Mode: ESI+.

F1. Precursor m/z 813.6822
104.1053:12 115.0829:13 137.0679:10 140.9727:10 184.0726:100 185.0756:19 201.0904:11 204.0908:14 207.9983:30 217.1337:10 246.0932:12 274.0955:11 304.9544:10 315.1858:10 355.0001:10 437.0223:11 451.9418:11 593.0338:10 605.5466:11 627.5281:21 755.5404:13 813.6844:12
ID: Fragments are those of a sphingomyelin. Mass fits SM 42:2;O2, C47H93N2O6P, as [M+H]+. RT 84 s.
Fragment ions: m/z 813.6844 C47H94N2O6P+ precursor; m/z 201.0904 C13H13O2+

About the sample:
Mass spectrometer: maXis
Sample: method: C18 reversed-phase, positive ESI, maXis qTOF; run type: blank
Data set: Cross Sectional CF Sputum Samples
Keywords: cystic fibrosis, sputum
